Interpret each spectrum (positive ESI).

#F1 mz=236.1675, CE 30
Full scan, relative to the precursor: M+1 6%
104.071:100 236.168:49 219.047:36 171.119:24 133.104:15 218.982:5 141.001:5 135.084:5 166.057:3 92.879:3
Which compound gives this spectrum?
Not annotated. RT = 133 s

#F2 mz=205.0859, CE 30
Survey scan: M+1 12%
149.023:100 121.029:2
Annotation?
Composition C12H13O3+; not identified further. RT = 133 s.
Fragment ions: 149.023 C8H5O3+ (loss of C4H8)

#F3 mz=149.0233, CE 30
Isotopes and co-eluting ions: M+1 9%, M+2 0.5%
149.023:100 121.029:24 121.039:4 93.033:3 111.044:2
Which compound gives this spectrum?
Composition C8H5O3+; not identified further. RT = 140 s.
Fragment ions: 93.033 C6H5O+ (loss of C2O2); 121.029 C7H5O2+ (loss of CO); 149.023 C8H5O3+ precursor

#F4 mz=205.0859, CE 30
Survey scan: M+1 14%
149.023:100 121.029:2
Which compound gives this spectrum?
Composition C12H13O3+; not identified further. RT = 144 s.
Fragment ions: 149.023 C8H5O3+ (loss of C4H8)

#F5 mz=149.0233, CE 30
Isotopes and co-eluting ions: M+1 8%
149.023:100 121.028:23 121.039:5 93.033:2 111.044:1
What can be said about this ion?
Composition C8H5O3+; not identified further. RT = 132 s.
Fragment ions: 93.033 C6H5O+ (loss of C2O2); 121.028 C7H5O2+ (loss of CO); 149.023 C8H5O3+ precursor

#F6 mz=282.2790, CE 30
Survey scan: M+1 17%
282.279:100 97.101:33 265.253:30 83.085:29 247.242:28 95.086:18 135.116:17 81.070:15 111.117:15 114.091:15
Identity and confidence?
Composition C18H36NO+; not identified further. Likely class: Fatty Acyls. RT = 143 s.
Fragment ions: 81.070 C6H9+; 83.085 C6H11+; 95.086 C7H11+; 97.101 C7H13+; 111.117 C8H15+; 114.091 C6H12NO+; 135.116 C10H15+; 247.242 C18H31+ (loss of H2O + NH3); 265.253 C18H33O+ (loss of NH3); 282.279 C18H36NO+ precursor

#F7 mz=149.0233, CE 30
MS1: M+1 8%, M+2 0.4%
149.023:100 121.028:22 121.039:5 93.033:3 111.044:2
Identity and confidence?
Composition C8H5O3+; not identified further. RT = 138 s.
Fragment ions: 93.033 C6H5O+ (loss of C2O2); 121.028 C7H5O2+ (loss of CO); 149.023 C8H5O3+ precursor

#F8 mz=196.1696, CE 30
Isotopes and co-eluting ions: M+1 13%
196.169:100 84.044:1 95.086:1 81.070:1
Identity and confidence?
Composition C12H22NO+; not identified further. RT = 144 s.
Fragment ions: 81.070 C6H9+; 84.044 C4H6NO+; 95.086 C7H11+; 196.169 C12H22NO+ precursor

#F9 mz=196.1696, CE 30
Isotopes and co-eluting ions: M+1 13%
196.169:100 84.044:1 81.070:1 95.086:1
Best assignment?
Composition C12H22NO+; not identified further. RT = 137 s.
Fragment ions: 81.070 C6H9+; 84.044 C4H6NO+; 95.086 C7H11+; 196.169 C12H22NO+ precursor

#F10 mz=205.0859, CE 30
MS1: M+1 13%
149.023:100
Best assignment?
Composition C12H13O3+; not identified further. RT = 136 s.
Fragment ions: 149.023 C8H5O3+ (loss of C4H8)

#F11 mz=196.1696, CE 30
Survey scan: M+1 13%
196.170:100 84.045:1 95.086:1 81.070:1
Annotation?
Composition C12H22NO+; not identified further. RT = 134 s.
Fragment ions: 81.070 C6H9+; 84.045 C4H6NO+; 95.086 C7H11+; 196.170 C12H22NO+ precursor

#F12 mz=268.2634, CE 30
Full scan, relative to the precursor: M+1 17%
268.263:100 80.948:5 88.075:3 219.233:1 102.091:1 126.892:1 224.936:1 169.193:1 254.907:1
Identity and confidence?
No annotation. RT = 140 s

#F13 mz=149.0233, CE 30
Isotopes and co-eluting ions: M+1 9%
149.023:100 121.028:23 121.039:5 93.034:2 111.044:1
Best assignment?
Composition C8H5O3+; not identified further. RT = 135 s.
Fragment ions: 93.034 C6H5O+ (loss of C2O2); 121.028 C7H5O2+ (loss of CO); 149.023 C8H5O3+ precursor

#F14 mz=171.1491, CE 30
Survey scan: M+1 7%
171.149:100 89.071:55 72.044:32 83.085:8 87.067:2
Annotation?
Likely formula C9H18N2O ([M+H]+, ion C9H19N2O+). RT = 143 s.
Fragment ions: 72.044 C3H6NO+ (loss of C6H13N); 83.085 C6H11+ (loss of C3H8N2O); 89.071 C3H9N2O+ (loss of C6H10); 171.149 C9H19N2O+ precursor
Candidates for C9H18N2O [M+H]+, with the chance of each: 23% 3-Cyclohexyl-1,1-dimethylurea, CN(C)C(=O)NC1CCCCC1; 77% none of these

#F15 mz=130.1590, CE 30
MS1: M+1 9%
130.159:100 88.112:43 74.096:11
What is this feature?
Composition C8H20N+; not identified further. RT = 144 s.
Fragment ions: 74.096 C4H12N+ (loss of C4H8); 88.112 C5H14N+ (loss of C3H6); 130.159 C8H20N+ precursor

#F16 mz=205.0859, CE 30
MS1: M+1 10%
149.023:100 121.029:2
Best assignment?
Composition C12H13O3+; not identified further. RT = 141 s.
Fragment ions: 149.023 C8H5O3+ (loss of C4H8)

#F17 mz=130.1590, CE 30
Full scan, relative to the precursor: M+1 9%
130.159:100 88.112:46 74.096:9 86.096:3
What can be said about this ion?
Composition C8H20N+; not identified further. RT = 139 s.
Fragment ions: 74.096 C4H12N+ (loss of C4H8); 86.096 C5H12N+ (loss of C3H8); 88.112 C5H14N+ (loss of C3H6); 130.159 C8H20N+ precursor

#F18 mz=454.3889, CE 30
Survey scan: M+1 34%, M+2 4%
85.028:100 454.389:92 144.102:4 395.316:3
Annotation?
acylcarnitine; CAR 20:1; C27H51NO4; [M+H]+. RT = 138 s.
Fragment ions: 85.028 C4H5O2+; 454.389 C27H52NO4+ precursor

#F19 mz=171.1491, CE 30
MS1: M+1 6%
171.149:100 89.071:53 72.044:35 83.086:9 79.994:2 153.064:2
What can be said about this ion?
Likely formula C9H18N2O ([M+H]+, ion C9H19N2O+). RT = 134 s.
Fragment ions: 72.044 C3H6NO+ (loss of C6H13N); 83.086 C6H11+ (loss of C3H8N2O); 89.071 C3H9N2O+ (loss of C6H10); 171.149 C9H19N2O+ precursor
Candidates for C9H18N2O [M+H]+, with the chance of each: 23% 3-Cyclohexyl-1,1-dimethylurea, CN(C)C(=O)NC1CCCCC1; 77% none of these

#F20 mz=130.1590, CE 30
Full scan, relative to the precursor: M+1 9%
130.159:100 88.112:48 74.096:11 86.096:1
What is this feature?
Composition C8H20N+; not identified further. Likely class: Organonitrogen compounds. May be an in-source fragment. RT = 134 s.
Fragment ions: 74.096 C4H12N+ (loss of C4H8); 88.112 C5H14N+ (loss of C3H6); 130.159 C8H20N+ precursor

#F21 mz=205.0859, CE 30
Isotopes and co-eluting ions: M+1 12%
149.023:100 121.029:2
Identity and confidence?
Composition C12H13O3+; not identified further. RT = 139 s.
Fragment ions: 149.023 C8H5O3+ (loss of C4H8)

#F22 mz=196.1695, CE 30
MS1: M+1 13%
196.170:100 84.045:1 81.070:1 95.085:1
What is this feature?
Composition C12H22NO+; not identified further. RT = 141 s.
Fragment ions: 81.070 C6H9+; 84.045 C4H6NO+; 95.085 C7H11+; 196.170 C12H22NO+ precursor

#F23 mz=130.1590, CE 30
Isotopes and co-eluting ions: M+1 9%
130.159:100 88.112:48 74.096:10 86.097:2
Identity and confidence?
Composition C8H20N+; not identified further. Likely class: Organonitrogen compounds. RT = 142 s.
Fragment ions: 74.096 C4H12N+ (loss of C4H8); 86.097 C5H12N+ (loss of C3H8); 88.112 C5H14N+ (loss of C3H6); 130.159 C8H20N+ precursor

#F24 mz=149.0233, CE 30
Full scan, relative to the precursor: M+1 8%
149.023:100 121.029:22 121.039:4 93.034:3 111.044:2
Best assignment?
Composition C8H5O3+; not identified further. RT = 143 s.
Fragment ions: 93.034 C6H5O+ (loss of C2O2); 121.029 C7H5O2+ (loss of CO); 149.023 C8H5O3+ precursor

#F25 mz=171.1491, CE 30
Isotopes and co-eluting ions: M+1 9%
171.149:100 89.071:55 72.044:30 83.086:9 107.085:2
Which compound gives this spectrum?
Likely formula C9H18N2O ([M+H]+, ion C9H19N2O+). RT = 137 s.
Fragment ions: 72.044 C3H6NO+ (loss of C6H13N); 83.086 C6H11+ (loss of C3H8N2O); 89.071 C3H9N2O+ (loss of C6H10); 171.149 C9H19N2O+ precursor
Candidates for C9H18N2O [M+H]+, with the chance of each: 23% 3-Cyclohexyl-1,1-dimethylurea, CN(C)C(=O)NC1CCCCC1; 77% none of these

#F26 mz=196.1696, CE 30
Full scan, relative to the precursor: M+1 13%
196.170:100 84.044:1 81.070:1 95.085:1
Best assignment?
Composition C12H22NO+; not identified further. RT = 139 s.
Fragment ions: 81.070 C6H9+; 84.044 C4H6NO+; 95.085 C7H11+; 196.170 C12H22NO+ precursor

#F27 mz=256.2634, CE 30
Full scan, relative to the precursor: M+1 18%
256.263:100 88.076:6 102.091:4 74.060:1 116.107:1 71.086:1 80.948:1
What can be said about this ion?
Composition C16H34NO+; not identified further. Likely class: Fatty Acyls. May be an in-source fragment. RT = 133 s.
Fragment ions: 71.086 C5H11+; 74.060 C3H8NO+; 88.076 C4H10NO+; 102.091 C5H12NO+; 116.107 C6H14NO+; 256.263 C16H34NO+ precursor

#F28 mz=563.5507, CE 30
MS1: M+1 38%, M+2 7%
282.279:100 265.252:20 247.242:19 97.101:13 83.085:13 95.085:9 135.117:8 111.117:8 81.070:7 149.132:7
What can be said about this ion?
Composition C36H71N2O2+; not identified further. Likely class: Fatty Acyls. RT = 145 s.
Fragment ions: 81.070 C6H9+; 83.085 C6H11+; 95.085 C7H11+; 97.101 C7H13+; 111.117 C8H15+; 135.117 C10H15+; 149.132 C11H17+; 247.242 C18H31+; 265.252 C18H33O+; 282.279 C18H36NO+

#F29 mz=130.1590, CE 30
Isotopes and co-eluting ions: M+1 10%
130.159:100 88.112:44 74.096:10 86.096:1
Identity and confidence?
Composition C8H20N+; not identified further. Likely class: Organonitrogen compounds. May be an in-source fragment. RT = 137 s.
Fragment ions: 74.096 C4H12N+ (loss of C4H8); 88.112 C5H14N+ (loss of C3H6); 130.159 C8H20N+ precursor

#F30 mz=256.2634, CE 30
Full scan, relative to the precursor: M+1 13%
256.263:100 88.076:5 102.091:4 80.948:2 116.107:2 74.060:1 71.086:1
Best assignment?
Composition C16H34NO+; not identified further. Likely class: Fatty Acyls. May be an in-source fragment. RT = 138 s.
Fragment ions: 71.086 C5H11+; 74.060 C3H8NO+; 88.076 C4H10NO+; 102.091 C5H12NO+; 116.107 C6H14NO+; 256.263 C16H34NO+ precursor

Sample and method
Sample origin: Homo sapiens
Mass spectrometer: Thermo Q Exactive HF hybrid Orbitrap
Sample: material: iPSC-derived cardiomyocytes; treatment: fatty acid supplementation; method: reversed phase C18, positive mode; genotype: HADHA mutant; mass range: lowmz; time: 12 days
Title: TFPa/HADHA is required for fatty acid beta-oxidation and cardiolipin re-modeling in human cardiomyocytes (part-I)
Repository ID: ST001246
